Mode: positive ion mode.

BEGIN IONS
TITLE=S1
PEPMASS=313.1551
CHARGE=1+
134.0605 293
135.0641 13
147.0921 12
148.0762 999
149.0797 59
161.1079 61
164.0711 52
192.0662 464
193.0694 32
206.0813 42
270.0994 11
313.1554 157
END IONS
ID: Ion C18H21N2O3+, likely [M+H]+ of C18H20N2O3; structure open. RT 16.8 min.
Structure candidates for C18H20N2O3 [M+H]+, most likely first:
  COC(=O)c1ccc(N(C)C(=O)c2ccc(N(C)C)cc2)cc1 (in silico) (0.10)
  not listed (0.90)
Peak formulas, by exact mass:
  m/z 313.1554 precursor
  m/z 192.0662 C10H10NO3+
  m/z 164.0711 C9H10NO2+
  m/z 161.1079 C10H13N2+
  m/z 148.0762 C9H10NO+
  m/z 134.0605 C8H8NO+

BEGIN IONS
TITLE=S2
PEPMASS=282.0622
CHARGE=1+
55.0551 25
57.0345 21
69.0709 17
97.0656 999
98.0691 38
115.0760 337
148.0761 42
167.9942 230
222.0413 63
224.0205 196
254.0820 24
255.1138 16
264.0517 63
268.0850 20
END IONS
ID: Ion C13H16NO2S2+, likely [M+H]+ of C13H15NO2S2; structure open. RT 16.8 min.
Structure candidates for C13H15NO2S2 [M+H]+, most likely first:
  CC(=O)CC(O)CCSc1nc2ccccc2s1 (in silico) (0.07)
  CC(=O)CC(C)(O)CSc1nc2ccccc2s1 (in silico) (0.05)
  not listed (0.88)
Peak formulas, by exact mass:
  m/z 224.0205 C10H10NOS2+ loss of C3H6O
  m/z 222.0413 C11H12NS2+ loss of C2H4O2
  m/z 167.9942 C7H6NS2+
  m/z 148.0761 C9H10NO+
  m/z 115.0760 C6H11O2+
  m/z 97.0656 C6H9O+

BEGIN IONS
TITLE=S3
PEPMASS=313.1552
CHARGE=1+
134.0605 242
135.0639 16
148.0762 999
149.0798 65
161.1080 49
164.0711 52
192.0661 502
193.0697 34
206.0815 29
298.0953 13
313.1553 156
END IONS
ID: Ion C18H21N2O3+, likely [M+H]+ of C18H20N2O3; structure open. Class: Benzene and substituted derivatives. RT 16.8 min.
Structure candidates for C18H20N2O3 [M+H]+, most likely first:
  COC(=O)c1ccc(N(C)C(=O)c2ccc(N(C)C)cc2)cc1 (in silico) (0.10)
  not listed (0.90)
Peak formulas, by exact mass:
  m/z 313.1553 precursor
  m/z 192.0661 C10H10NO3+
  m/z 164.0711 C9H10NO2+
  m/z 161.1080 C10H13N2+
  m/z 148.0762 C9H10NO+
  m/z 134.0605 C8H8NO+

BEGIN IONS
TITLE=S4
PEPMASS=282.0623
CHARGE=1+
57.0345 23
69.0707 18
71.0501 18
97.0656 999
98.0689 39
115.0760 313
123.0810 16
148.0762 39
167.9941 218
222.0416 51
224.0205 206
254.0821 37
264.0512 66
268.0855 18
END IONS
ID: Ion C13H16NO2S2+, likely [M+H]+ of C13H15NO2S2; structure open. Class: Benzothiazoles. RT 16.8 min.
Structure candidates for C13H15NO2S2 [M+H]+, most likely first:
  CC(=O)CC(O)CCSc1nc2ccccc2s1 (in silico) (0.07)
  CC(=O)CC(C)(O)CSc1nc2ccccc2s1 (in silico) (0.05)
  not listed (0.88)
Peak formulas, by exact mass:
  m/z 224.0205 C10H10NOS2+ loss of C3H6O
  m/z 222.0416 C11H12NS2+ loss of C2H4O2
  m/z 167.9941 C7H6NS2+
  m/z 115.0760 C6H11O2+
  m/z 97.0656 C6H9O+

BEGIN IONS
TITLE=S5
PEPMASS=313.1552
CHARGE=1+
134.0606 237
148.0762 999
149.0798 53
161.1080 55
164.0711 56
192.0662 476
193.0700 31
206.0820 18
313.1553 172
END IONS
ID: Ion C18H21N2O3+, likely [M+H]+ of C18H20N2O3; structure open. Class: Benzene and substituted derivatives. RT 16.8 min.
Structure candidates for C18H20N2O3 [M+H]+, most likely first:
  COC(=O)c1ccc(N(C)C(=O)c2ccc(N(C)C)cc2)cc1 (in silico) (0.10)
  not listed (0.90)
Peak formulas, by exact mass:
  m/z 313.1553 precursor
  m/z 192.0662 C10H10NO3+
  m/z 164.0711 C9H10NO2+
  m/z 161.1080 C10H13N2+
  m/z 148.0762 C9H10NO+
  m/z 134.0606 C8H8NO+

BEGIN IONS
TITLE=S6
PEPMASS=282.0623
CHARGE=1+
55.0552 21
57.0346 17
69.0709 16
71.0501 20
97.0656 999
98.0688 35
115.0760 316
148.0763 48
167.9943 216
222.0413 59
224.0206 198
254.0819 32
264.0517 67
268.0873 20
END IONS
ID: Ion C13H16NO2S2+, likely [M+H]+ of C13H15NO2S2; structure open. Class: Benzothiazoles. RT 16.8 min.
Structure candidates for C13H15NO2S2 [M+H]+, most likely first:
  CC(=O)CC(O)CCSc1nc2ccccc2s1 (in silico) (0.07)
  CC(=O)CC(C)(O)CSc1nc2ccccc2s1 (in silico) (0.05)
  not listed (0.88)
Peak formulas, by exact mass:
  m/z 224.0206 C10H10NOS2+ loss of C3H6O
  m/z 222.0413 C11H12NS2+ loss of C2H4O2
  m/z 167.9943 C7H6NS2+
  m/z 148.0763 C9H10NO+
  m/z 115.0760 C6H11O2+
  m/z 97.0656 C6H9O+

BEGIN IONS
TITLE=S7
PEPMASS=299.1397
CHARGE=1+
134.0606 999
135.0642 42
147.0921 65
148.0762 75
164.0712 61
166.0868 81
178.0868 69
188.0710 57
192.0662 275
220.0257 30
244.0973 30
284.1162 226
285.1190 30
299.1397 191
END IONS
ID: Composition C17H19N2O3+; not identified further. RT 16.8 min.
Peak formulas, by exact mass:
  m/z 299.1397 precursor
  m/z 284.1162 C16H16N2O3+•
  m/z 192.0662 C10H10NO3+
  m/z 188.0710 C11H10NO2+
  m/z 178.0868 C10H12NO2+
  m/z 166.0868 C9H12NO2+
  m/z 164.0712 C9H10NO2+
  m/z 148.0762 C9H10NO+
  m/z 147.0921 C9H11N2+
  m/z 134.0606 C8H8NO+

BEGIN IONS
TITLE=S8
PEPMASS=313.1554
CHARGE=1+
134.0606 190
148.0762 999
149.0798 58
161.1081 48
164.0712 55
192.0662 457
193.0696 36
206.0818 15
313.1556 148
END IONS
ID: Ion C18H21N2O3+, likely [M+H]+ of C18H20N2O3; structure open. Class: Benzene and substituted derivatives. RT 16.8 min.
Structure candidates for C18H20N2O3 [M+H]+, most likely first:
  COC(=O)c1ccc(N(C)C(=O)c2ccc(N(C)C)cc2)cc1 (in silico) (0.10)
  not listed (0.90)
Peak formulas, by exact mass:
  m/z 313.1556 precursor
  m/z 192.0662 C10H10NO3+
  m/z 164.0712 C9H10NO2+
  m/z 161.1081 C10H13N2+
  m/z 148.0762 C9H10NO+
  m/z 134.0606 C8H8NO+

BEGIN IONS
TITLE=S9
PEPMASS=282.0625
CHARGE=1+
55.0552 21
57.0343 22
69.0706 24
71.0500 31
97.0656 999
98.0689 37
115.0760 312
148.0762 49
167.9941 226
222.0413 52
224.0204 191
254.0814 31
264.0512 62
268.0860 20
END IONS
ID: Ion C13H16NO2S2+, likely [M+H]+ of C13H15NO2S2; structure open. Class: Benzothiazoles. RT 16.8 min.
Structure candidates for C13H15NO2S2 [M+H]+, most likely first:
  CC(=O)CC(O)CCSc1nc2ccccc2s1 (in silico) (0.07)
  CC(=O)CC(C)(O)CSc1nc2ccccc2s1 (in silico) (0.05)
  not listed (0.88)
Peak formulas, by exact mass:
  m/z 224.0204 C10H10NOS2+ loss of C3H6O
  m/z 222.0413 C11H12NS2+ loss of C2H4O2
  m/z 167.9941 C7H6NS2+
  m/z 148.0762 C9H10NO+
  m/z 115.0760 C6H11O2+
  m/z 97.0656 C6H9O+

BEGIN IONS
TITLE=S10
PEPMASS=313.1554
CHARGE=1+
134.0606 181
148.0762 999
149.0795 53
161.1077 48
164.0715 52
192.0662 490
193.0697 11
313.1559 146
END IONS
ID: Ion C18H21N2O3+, likely [M+H]+ of C18H20N2O3; structure open. Class: Benzene and substituted derivatives. RT 16.8 min.
Structure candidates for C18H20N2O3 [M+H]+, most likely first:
  COC(=O)c1ccc(N(C)C(=O)c2ccc(N(C)C)cc2)cc1 (in silico) (0.10)
  not listed (0.90)
Peak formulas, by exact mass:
  m/z 313.1559 precursor
  m/z 192.0662 C10H10NO3+
  m/z 164.0715 C9H10NO2+
  m/z 161.1077 C10H13N2+
  m/z 148.0762 C9H10NO+
  m/z 134.0606 C8H8NO+

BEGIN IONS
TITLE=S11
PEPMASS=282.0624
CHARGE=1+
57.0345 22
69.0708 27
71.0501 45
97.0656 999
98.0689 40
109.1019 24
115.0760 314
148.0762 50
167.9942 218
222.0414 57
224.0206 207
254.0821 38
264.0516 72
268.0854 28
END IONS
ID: Ion C13H16NO2S2+, likely [M+H]+ of C13H15NO2S2; structure open. Class: Benzothiazoles. RT 16.8 min.
Structure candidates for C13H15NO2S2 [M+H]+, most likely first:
  CC(=O)CC(O)CCSc1nc2ccccc2s1 (in silico) (0.07)
  CC(=O)CC(C)(O)CSc1nc2ccccc2s1 (in silico) (0.05)
  not listed (0.88)
Peak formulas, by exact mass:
  m/z 224.0206 C10H10NOS2+ loss of C3H6O
  m/z 222.0414 C11H12NS2+ loss of C2H4O2
  m/z 167.9942 C7H6NS2+
  m/z 148.0762 C9H10NO+
  m/z 115.0760 C6H11O2+
  m/z 97.0656 C6H9O+
  m/z 71.0501 C4H7O+

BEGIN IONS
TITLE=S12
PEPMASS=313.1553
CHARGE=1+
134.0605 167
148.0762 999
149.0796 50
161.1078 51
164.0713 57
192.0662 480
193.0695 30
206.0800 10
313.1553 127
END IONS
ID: Ion C18H21N2O3+, likely [M+H]+ of C18H20N2O3; structure open. RT 16.8 min.
Structure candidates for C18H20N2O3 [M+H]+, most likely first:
  COC(=O)c1ccc(N(C)C(=O)c2ccc(N(C)C)cc2)cc1 (in silico) (0.10)
  not listed (0.90)
Peak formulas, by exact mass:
  m/z 313.1553 precursor
  m/z 192.0662 C10H10NO3+
  m/z 164.0713 C9H10NO2+
  m/z 161.1078 C10H13N2+
  m/z 148.0762 C9H10NO+
  m/z 134.0605 C8H8NO+

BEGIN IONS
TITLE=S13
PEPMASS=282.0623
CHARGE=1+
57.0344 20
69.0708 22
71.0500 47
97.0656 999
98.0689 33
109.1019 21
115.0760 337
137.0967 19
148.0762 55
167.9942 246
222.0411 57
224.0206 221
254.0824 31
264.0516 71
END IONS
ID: Ion C13H16NO2S2+, likely [M+H]+ of C13H15NO2S2; structure open. Class: Benzothiazoles. RT 16.8 min.
Structure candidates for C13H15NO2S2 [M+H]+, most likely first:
  CC(=O)CC(O)CCSc1nc2ccccc2s1 (in silico) (0.07)
  CC(=O)CC(C)(O)CSc1nc2ccccc2s1 (in silico) (0.05)
  not listed (0.88)
Peak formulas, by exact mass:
  m/z 224.0206 C10H10NOS2+ loss of C3H6O
  m/z 222.0411 C11H12NS2+ loss of C2H4O2
  m/z 167.9942 C7H6NS2+
  m/z 148.0762 C9H10NO+
  m/z 115.0760 C6H11O2+
  m/z 97.0656 C6H9O+
  m/z 71.0500 C4H7O+

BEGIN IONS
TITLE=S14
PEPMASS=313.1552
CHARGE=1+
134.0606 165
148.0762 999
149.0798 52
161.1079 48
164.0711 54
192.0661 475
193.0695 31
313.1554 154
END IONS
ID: Ion C18H21N2O3+, likely [M+H]+ of C18H20N2O3; structure open. Class: Benzene and substituted derivatives. RT 16.8 min.
Structure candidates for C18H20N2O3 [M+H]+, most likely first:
  COC(=O)c1ccc(N(C)C(=O)c2ccc(N(C)C)cc2)cc1 (in silico) (0.10)
  not listed (0.90)
Peak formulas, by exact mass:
  m/z 313.1554 precursor
  m/z 192.0661 C10H10NO3+
  m/z 164.0711 C9H10NO2+
  m/z 161.1079 C10H13N2+
  m/z 148.0762 C9H10NO+
  m/z 134.0606 C8H8NO+

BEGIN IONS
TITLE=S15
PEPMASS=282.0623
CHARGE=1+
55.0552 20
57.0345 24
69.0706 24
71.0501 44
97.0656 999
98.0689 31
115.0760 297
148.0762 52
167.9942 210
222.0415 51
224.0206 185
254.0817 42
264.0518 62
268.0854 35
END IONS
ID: Ion C13H16NO2S2+, likely [M+H]+ of C13H15NO2S2; structure open. Class: Benzothiazoles. RT 16.8 min.
Structure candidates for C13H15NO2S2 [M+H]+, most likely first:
  CC(=O)CC(O)CCSc1nc2ccccc2s1 (in silico) (0.07)
  CC(=O)CC(C)(O)CSc1nc2ccccc2s1 (in silico) (0.05)
  not listed (0.88)
Peak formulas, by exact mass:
  m/z 264.0518 C13H14NOS2+ loss of H2O
  m/z 224.0206 C10H10NOS2+ loss of C3H6O
  m/z 222.0415 C11H12NS2+ loss of C2H4O2
  m/z 167.9942 C7H6NS2+
  m/z 148.0762 C9H10NO+
  m/z 115.0760 C6H11O2+
  m/z 97.0656 C6H9O+
  m/z 71.0501 C4H7O+

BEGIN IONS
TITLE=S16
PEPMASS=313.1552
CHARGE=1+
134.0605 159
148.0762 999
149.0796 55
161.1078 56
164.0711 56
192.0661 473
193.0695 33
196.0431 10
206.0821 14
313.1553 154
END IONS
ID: Ion C18H21N2O3+, likely [M+H]+ of C18H20N2O3; structure open. Class: Benzene and substituted derivatives. RT 16.9 min.
Structure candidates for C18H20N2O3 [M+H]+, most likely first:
  COC(=O)c1ccc(N(C)C(=O)c2ccc(N(C)C)cc2)cc1 (in silico) (0.10)
  not listed (0.90)
Peak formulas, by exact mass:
  m/z 313.1553 precursor
  m/z 192.0661 C10H10NO3+
  m/z 164.0711 C9H10NO2+
  m/z 161.1078 C10H13N2+
  m/z 148.0762 C9H10NO+
  m/z 134.0605 C8H8NO+

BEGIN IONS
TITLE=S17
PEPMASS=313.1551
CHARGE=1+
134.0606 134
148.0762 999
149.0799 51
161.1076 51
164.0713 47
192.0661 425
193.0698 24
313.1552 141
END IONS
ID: Ion C18H21N2O3+, likely [M+H]+ of C18H20N2O3; structure open. RT 16.9 min.
Structure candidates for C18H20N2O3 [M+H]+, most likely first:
  COC(=O)c1ccc(N(C)C(=O)c2ccc(N(C)C)cc2)cc1 (in silico) (0.10)
  not listed (0.90)
Peak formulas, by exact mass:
  m/z 313.1552 precursor
  m/z 192.0661 C10H10NO3+
  m/z 164.0713 C9H10NO2+
  m/z 161.1076 C10H13N2+
  m/z 148.0762 C9H10NO+
  m/z 134.0606 C8H8NO+

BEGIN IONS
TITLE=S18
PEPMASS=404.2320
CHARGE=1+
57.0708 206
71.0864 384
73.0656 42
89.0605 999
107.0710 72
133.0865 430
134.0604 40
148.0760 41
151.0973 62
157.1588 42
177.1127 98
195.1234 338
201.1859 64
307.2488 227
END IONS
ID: Ion C16H38NO8S+, likely [M+NH4]+ of C16H34O8S; structure open. Class: Organic sulfuric acids and derivatives. RT 16.9 min.
Structure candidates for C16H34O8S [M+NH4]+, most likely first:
  CCCCCCCCOCCOCCOCCOCCOS(=O)(=O)O (in silico) (0.20)
  CCCCC(CC)COCCOCCOCCOCCOS(=O)(=O)O (0.04)
  not listed (0.76)
Peak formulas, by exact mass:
  m/z 307.2488 C16H35O5+ loss of H3NO3S
  m/z 201.1859 C12H25O2+
  m/z 195.1234 C8H19O5+
  m/z 177.1127 C8H17O4+
  m/z 157.1588 C10H21O+
  m/z 151.0973 C6H15O4+
  m/z 133.0865 C6H13O3+
  m/z 107.0710 C4H11O3+
  m/z 89.0605 C4H9O2+
  m/z 73.0656 C4H9O+
  m/z 71.0864 C5H11+
  m/z 57.0708 C4H9+

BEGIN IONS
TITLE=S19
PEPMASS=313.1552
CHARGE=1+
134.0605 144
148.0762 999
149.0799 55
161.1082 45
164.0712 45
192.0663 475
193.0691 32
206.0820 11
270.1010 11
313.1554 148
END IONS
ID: Ion C18H21N2O3+, likely [M+H]+ of C18H20N2O3; structure open. Class: Benzene and substituted derivatives. RT 16.9 min.
Structure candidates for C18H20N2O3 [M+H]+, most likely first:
  COC(=O)c1ccc(N(C)C(=O)c2ccc(N(C)C)cc2)cc1 (in silico) (0.10)
  not listed (0.90)
Peak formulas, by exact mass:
  m/z 313.1554 precursor
  m/z 192.0663 C10H10NO3+
  m/z 164.0712 C9H10NO2+
  m/z 161.1082 C10H13N2+
  m/z 148.0762 C9H10NO+
  m/z 134.0605 C8H8NO+

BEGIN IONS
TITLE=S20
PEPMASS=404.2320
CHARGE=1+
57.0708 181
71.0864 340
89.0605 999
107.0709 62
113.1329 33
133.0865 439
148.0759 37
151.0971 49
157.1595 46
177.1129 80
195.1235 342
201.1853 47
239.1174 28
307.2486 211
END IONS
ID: Ion C16H38NO8S+, likely [M+NH4]+ of C16H34O8S; structure open. RT 16.9 min.
Structure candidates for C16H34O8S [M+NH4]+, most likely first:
  CCCCCCCCOCCOCCOCCOCCOS(=O)(=O)O (in silico) (0.20)
  CCCCC(CC)COCCOCCOCCOCCOS(=O)(=O)O (0.04)
  not listed (0.76)
Peak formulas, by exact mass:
  m/z 307.2486 C16H35O5+ loss of H3NO3S
  m/z 201.1853 C12H25O2+
  m/z 195.1235 C8H19O5+
  m/z 177.1129 C8H17O4+
  m/z 157.1595 C10H21O+
  m/z 151.0971 C6H15O4+
  m/z 133.0865 C6H13O3+
  m/z 107.0709 C4H11O3+
  m/z 89.0605 C4H9O2+
  m/z 71.0864 C5H11+
  m/z 57.0708 C4H9+

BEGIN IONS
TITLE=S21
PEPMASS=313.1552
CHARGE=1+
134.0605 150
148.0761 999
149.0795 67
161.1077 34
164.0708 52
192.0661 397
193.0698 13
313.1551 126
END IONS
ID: Ion C18H21N2O3+, likely [M+H]+ of C18H20N2O3; structure open. Class: Benzene and substituted derivatives. RT 16.9 min.
Structure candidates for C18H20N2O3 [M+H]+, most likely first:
  COC(=O)c1ccc(N(C)C(=O)c2ccc(N(C)C)cc2)cc1 (in silico) (0.10)
  not listed (0.90)
Peak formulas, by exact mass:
  m/z 313.1551 precursor
  m/z 192.0661 C10H10NO3+
  m/z 164.0708 C9H10NO2+
  m/z 148.0761 C9H10NO+
  m/z 134.0605 C8H8NO+

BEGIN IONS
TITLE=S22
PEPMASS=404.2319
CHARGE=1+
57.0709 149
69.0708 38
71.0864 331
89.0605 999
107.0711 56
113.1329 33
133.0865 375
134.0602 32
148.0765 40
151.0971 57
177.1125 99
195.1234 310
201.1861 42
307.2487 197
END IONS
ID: Ion C16H38NO8S+, likely [M+NH4]+ of C16H34O8S; structure open. Class: Organic sulfuric acids and derivatives. RT 16.9 min.
Structure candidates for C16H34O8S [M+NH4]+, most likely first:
  CCCCCCCCOCCOCCOCCOCCOS(=O)(=O)O (in silico) (0.20)
  CCCCC(CC)COCCOCCOCCOCCOS(=O)(=O)O (0.04)
  not listed (0.76)
Peak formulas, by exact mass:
  m/z 307.2487 C16H35O5+ loss of H3NO3S
  m/z 201.1861 C12H25O2+
  m/z 195.1234 C8H19O5+
  m/z 177.1125 C8H17O4+
  m/z 151.0971 C6H15O4+
  m/z 133.0865 C6H13O3+
  m/z 107.0711 C4H11O3+
  m/z 89.0605 C4H9O2+
  m/z 71.0864 C5H11+
  m/z 57.0709 C4H9+

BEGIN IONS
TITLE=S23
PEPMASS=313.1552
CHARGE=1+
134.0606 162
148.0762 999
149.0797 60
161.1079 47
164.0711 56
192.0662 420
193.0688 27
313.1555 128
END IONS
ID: Ion C18H21N2O3+, likely [M+H]+ of C18H20N2O3; structure open. Class: Benzene and substituted derivatives. RT 16.9 min.
Structure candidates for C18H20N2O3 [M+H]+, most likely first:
  COC(=O)c1ccc(N(C)C(=O)c2ccc(N(C)C)cc2)cc1 (in silico) (0.10)
  not listed (0.90)
Peak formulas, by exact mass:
  m/z 313.1555 precursor
  m/z 192.0662 C10H10NO3+
  m/z 164.0711 C9H10NO2+
  m/z 161.1079 C10H13N2+
  m/z 148.0762 C9H10NO+
  m/z 134.0606 C8H8NO+

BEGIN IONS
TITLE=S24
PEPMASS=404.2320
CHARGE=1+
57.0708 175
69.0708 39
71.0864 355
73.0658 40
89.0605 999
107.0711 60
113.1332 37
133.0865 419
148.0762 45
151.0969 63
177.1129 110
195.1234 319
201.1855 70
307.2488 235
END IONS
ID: Ion C16H38NO8S+, likely [M+NH4]+ of C16H34O8S; structure open. RT 16.9 min.
Structure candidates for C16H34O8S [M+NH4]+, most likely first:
  CCCCCCCCOCCOCCOCCOCCOS(=O)(=O)O (in silico) (0.20)
  CCCCC(CC)COCCOCCOCCOCCOS(=O)(=O)O (0.04)
  not listed (0.76)
Peak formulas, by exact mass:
  m/z 307.2488 C16H35O5+ loss of H3NO3S
  m/z 201.1855 C12H25O2+
  m/z 195.1234 C8H19O5+
  m/z 177.1129 C8H17O4+
  m/z 151.0969 C6H15O4+
  m/z 133.0865 C6H13O3+
  m/z 107.0711 C4H11O3+
  m/z 89.0605 C4H9O2+
  m/z 71.0864 C5H11+
  m/z 57.0708 C4H9+

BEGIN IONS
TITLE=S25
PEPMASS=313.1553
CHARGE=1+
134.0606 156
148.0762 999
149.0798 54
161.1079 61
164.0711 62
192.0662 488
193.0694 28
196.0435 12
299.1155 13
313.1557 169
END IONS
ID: Ion C18H21N2O3+, likely [M+H]+ of C18H20N2O3; structure open. Class: Benzene and substituted derivatives. RT 16.9 min.
Structure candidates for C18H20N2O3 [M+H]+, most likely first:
  COC(=O)c1ccc(N(C)C(=O)c2ccc(N(C)C)cc2)cc1 (in silico) (0.10)
  not listed (0.90)
Peak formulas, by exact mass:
  m/z 313.1557 precursor
  m/z 192.0662 C10H10NO3+
  m/z 164.0711 C9H10NO2+
  m/z 161.1079 C10H13N2+
  m/z 148.0762 C9H10NO+
  m/z 134.0606 C8H8NO+

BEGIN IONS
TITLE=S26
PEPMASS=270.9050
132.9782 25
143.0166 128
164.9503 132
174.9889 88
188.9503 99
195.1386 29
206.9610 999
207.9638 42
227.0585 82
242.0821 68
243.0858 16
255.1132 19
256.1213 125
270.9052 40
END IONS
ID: Unknown. RT 16.9 min.

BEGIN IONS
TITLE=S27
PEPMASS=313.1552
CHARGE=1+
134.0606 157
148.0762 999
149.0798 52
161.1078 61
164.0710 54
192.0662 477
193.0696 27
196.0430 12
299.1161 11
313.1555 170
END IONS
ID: Ion C18H21N2O3+, likely [M+H]+ of C18H20N2O3; structure open. Class: Benzene and substituted derivatives. RT 16.9 min.
Structure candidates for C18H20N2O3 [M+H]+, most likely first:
  COC(=O)c1ccc(N(C)C(=O)c2ccc(N(C)C)cc2)cc1 (in silico) (0.10)
  not listed (0.90)
Peak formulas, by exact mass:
  m/z 313.1555 precursor
  m/z 192.0662 C10H10NO3+
  m/z 164.0710 C9H10NO2+
  m/z 161.1078 C10H13N2+
  m/z 148.0762 C9H10NO+
  m/z 134.0606 C8H8NO+

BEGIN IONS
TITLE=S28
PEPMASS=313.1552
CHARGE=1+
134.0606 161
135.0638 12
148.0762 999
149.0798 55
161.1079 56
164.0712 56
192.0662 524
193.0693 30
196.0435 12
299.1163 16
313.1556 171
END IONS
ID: Ion C18H21N2O3+, likely [M+H]+ of C18H20N2O3; structure open. RT 16.9 min.
Structure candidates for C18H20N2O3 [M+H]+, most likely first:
  COC(=O)c1ccc(N(C)C(=O)c2ccc(N(C)C)cc2)cc1 (in silico) (0.10)
  not listed (0.90)
Peak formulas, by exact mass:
  m/z 313.1556 precursor
  m/z 192.0662 C10H10NO3+
  m/z 164.0712 C9H10NO2+
  m/z 161.1079 C10H13N2+
  m/z 148.0762 C9H10NO+
  m/z 134.0606 C8H8NO+

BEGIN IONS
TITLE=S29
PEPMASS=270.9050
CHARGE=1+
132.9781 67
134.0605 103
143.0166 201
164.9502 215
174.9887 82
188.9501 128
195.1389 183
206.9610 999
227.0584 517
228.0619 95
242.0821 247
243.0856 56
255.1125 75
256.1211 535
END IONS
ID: No annotation. RT 16.9 min.

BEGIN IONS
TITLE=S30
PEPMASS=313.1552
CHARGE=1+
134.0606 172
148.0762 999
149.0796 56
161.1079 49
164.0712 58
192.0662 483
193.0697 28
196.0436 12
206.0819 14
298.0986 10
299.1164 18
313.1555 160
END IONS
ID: Ion C18H21N2O3+, likely [M+H]+ of C18H20N2O3; structure open. Class: Benzene and substituted derivatives. RT 16.9 min.
Structure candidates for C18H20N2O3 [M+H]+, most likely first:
  COC(=O)c1ccc(N(C)C(=O)c2ccc(N(C)C)cc2)cc1 (in silico) (0.10)
  not listed (0.90)
Peak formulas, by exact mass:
  m/z 313.1555 precursor
  m/z 192.0662 C10H10NO3+
  m/z 164.0712 C9H10NO2+
  m/z 161.1079 C10H13N2+
  m/z 148.0762 C9H10NO+
  m/z 134.0606 C8H8NO+

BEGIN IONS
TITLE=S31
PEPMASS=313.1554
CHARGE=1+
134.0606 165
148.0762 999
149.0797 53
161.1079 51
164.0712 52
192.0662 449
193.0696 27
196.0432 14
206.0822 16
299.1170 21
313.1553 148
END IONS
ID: Ion C18H21N2O3+, likely [M+H]+ of C18H20N2O3; structure open. RT 17.0 min.
Structure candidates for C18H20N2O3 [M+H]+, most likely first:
  COC(=O)c1ccc(N(C)C(=O)c2ccc(N(C)C)cc2)cc1 (in silico) (0.10)
  not listed (0.90)
Peak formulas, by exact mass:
  m/z 313.1553 precursor
  m/z 192.0662 C10H10NO3+
  m/z 164.0712 C9H10NO2+
  m/z 161.1079 C10H13N2+
  m/z 148.0762 C9H10NO+
  m/z 134.0606 C8H8NO+

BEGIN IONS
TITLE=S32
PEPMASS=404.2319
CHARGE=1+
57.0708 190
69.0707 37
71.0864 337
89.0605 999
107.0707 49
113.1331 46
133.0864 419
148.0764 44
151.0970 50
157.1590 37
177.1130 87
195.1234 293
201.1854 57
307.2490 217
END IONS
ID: Ion C16H38NO8S+, likely [M+NH4]+ of C16H34O8S; structure open. Class: Organic sulfuric acids and derivatives. RT 17.0 min.
Structure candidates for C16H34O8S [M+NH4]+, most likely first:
  CCCCCCCCOCCOCCOCCOCCOS(=O)(=O)O (in silico) (0.20)
  CCCCC(CC)COCCOCCOCCOCCOS(=O)(=O)O (0.04)
  not listed (0.76)
Peak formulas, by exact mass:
  m/z 307.2490 C16H35O5+ loss of H3NO3S
  m/z 201.1854 C12H25O2+
  m/z 195.1234 C8H19O5+
  m/z 177.1130 C8H17O4+
  m/z 151.0970 C6H15O4+
  m/z 133.0864 C6H13O3+
  m/z 113.1331 C8H17+
  m/z 107.0707 C4H11O3+
  m/z 89.0605 C4H9O2+
  m/z 71.0864 C5H11+
  m/z 57.0708 C4H9+

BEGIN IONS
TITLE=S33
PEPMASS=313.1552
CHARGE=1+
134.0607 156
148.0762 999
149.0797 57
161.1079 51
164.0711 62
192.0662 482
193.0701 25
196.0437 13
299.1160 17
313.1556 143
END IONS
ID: Ion C18H21N2O3+, likely [M+H]+ of C18H20N2O3; structure open. Class: Benzene and substituted derivatives. RT 17.0 min.
Structure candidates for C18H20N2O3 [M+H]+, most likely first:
  COC(=O)c1ccc(N(C)C(=O)c2ccc(N(C)C)cc2)cc1 (in silico) (0.10)
  not listed (0.90)
Peak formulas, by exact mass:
  m/z 313.1556 precursor
  m/z 192.0662 C10H10NO3+
  m/z 164.0711 C9H10NO2+
  m/z 161.1079 C10H13N2+
  m/z 148.0762 C9H10NO+
  m/z 134.0607 C8H8NO+

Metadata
Source given for the study: environmental samples
Method: hydroxyl derivatization
Dataset: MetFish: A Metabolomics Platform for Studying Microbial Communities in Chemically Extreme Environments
